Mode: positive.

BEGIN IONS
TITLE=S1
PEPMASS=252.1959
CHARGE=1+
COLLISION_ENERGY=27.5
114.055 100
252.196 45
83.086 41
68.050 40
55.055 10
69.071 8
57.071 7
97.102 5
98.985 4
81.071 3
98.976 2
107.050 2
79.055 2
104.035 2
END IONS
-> Ion formula C15H26NO2+; adduct and structure open. Class: Carboxylic acids and derivatives. Estimated probability 1.00.
Fragment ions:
55.055 C4H7+
57.071 C4H9+
68.050 C4H6N+
69.071 C5H9+
83.086 C6H11+
97.102 C7H13+
114.055 C5H8NO2+
252.196 C15H26NO2+ precursor

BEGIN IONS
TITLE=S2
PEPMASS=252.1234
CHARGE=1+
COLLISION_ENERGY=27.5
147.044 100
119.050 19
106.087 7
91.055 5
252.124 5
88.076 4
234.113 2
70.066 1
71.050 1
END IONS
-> Ion formula C13H18NO4+; adduct and structure open. Estimated probability 0.99.
Fragment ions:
91.055 C7H7+
119.050 C8H7O+
147.044 C9H7O2+
252.124 C13H18NO4+ precursor

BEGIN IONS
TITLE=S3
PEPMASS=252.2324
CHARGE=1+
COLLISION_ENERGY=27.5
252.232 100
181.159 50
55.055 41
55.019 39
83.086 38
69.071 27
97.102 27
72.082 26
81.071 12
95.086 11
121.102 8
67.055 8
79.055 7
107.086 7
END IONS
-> Ion formula C16H30NO+; adduct and structure open. Estimated probability 0.98.
Fragment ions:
55.019 C3H3O+
55.055 C4H7+
67.055 C5H7+
69.071 C5H9+
72.082 C4H10N+
79.055 C6H7+
81.071 C6H9+
83.086 C6H11+
95.086 C7H11+
97.102 C7H13+
107.086 C8H11+
121.102 C9H13+
181.159 C12H21O+ (loss of C4H9N)
252.232 C16H30NO+ precursor

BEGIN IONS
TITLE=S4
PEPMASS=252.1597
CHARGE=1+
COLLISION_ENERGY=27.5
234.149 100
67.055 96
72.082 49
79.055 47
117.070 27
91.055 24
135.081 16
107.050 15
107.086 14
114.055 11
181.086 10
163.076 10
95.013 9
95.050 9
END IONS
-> Likely formula C14H21NO3 ([M+H]+, ion C14H22NO3+). Estimated probability 0.95.
Ranked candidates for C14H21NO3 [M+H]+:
N-(2-hydroxy-2-methylpropyl)-10-oxodeca-2,6,8-trienamide, CC(C)(O)CNC(=O)C=CCCC=CC=CC=O 33%
CC=CC=CC1OC1C=CC(=O)NCC(C)(C)O (in silico) 4%
something else 63%
Fragment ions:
67.055 C5H7+
72.082 C4H10N+
79.055 C6H7+
91.055 C7H7+
95.013 C5H3O2+
95.050 C6H7O+
107.050 C7H7O+
107.086 C8H11+
114.055 C5H8NO2+
117.070 C9H9+
135.081 C9H11O+
163.076 C10H11O2+ (loss of C4H11NO)
181.086 C10H13O3+ (loss of C4H9N)
234.149 C14H20NO2+ (loss of H2O)

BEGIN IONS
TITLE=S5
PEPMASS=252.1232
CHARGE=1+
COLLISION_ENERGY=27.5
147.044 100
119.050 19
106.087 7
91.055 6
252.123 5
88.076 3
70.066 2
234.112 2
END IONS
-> Ion formula C13H18NO4+; adduct and structure open. Estimated probability 0.99.
Fragment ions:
91.055 C7H7+
119.050 C8H7O+
147.044 C9H7O2+
252.123 C13H18NO4+ precursor

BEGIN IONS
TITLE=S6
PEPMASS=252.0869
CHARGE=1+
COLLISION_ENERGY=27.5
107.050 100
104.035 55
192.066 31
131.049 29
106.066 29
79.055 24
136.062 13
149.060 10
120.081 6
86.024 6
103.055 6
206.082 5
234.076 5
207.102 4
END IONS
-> Likely formula C12H13NO5 ([M+H]+, ion C12H14NO5+). Estimated probability 0.98.
Ranked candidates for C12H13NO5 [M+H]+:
O=C(O)CC(=O)NC(CC(=O)O)c1ccccc1 (in silico) 21%
something else 79%
Fragment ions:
79.055 C6H7+
86.024 C3H4NO2+
103.055 C8H7+
104.035 C3H6NO3+
106.066 C7H8N+
107.050 C7H7O+
120.081 C8H10N+
131.049 C9H7O+
149.060 C9H9O2+
192.066 C10H10NO3+ (loss of C2H4O2)
206.082 C11H12NO3+ (loss of CH2O2)
234.076 C12H12NO4+ (loss of H2O)

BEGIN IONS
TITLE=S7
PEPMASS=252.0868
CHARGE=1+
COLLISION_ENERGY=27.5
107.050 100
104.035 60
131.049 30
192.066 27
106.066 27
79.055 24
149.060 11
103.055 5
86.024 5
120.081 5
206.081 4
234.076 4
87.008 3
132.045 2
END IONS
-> Likely formula C12H13NO5 ([M+H]+, ion C12H14NO5+). Class: Phenylpropanoic acids. Estimated probability 0.99.
Ranked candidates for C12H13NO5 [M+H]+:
O=C(O)CC(=O)NC(CC(=O)O)c1ccccc1 (in silico) 22%
something else 78%
Fragment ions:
79.055 C6H7+
86.024 C3H4NO2+
103.055 C8H7+
104.035 C3H6NO3+
106.066 C7H8N+
107.050 C7H7O+
120.081 C8H10N+
131.049 C9H7O+
149.060 C9H9O2+
192.066 C10H10NO3+ (loss of C2H4O2)

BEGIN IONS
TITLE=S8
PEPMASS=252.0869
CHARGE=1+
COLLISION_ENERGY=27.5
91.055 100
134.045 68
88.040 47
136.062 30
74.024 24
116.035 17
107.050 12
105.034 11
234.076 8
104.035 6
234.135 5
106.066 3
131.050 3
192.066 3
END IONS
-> C12H13NO5, seen as [M+H]+. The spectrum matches Phenylacetylaspartic acid, O=C(O)CC(NC(=O)Cc1ccccc1)C(=O)O (MSI level 2). A positional isomer or stereoisomer could give the same spectrum. Compound class: Organic acids and derivatives / Carboxylic acids and derivatives.
Fragment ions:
74.024 C2H4NO2+
88.040 C3H6NO2+
91.055 C7H7+ benzyl/tropylium
116.035 C4H6NO3+
134.045 C4H8NO4+ (*NC(CC(=O)O)C(=O)O)
234.076 C12H12NO4+ (loss of H2O)

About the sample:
Study organism: Zanthoxylum armatum
Mass spectrometer: Q Exactive
Title: Reference metabolome of Zanthoxylum armatum, several tissues, redundant spectra removed
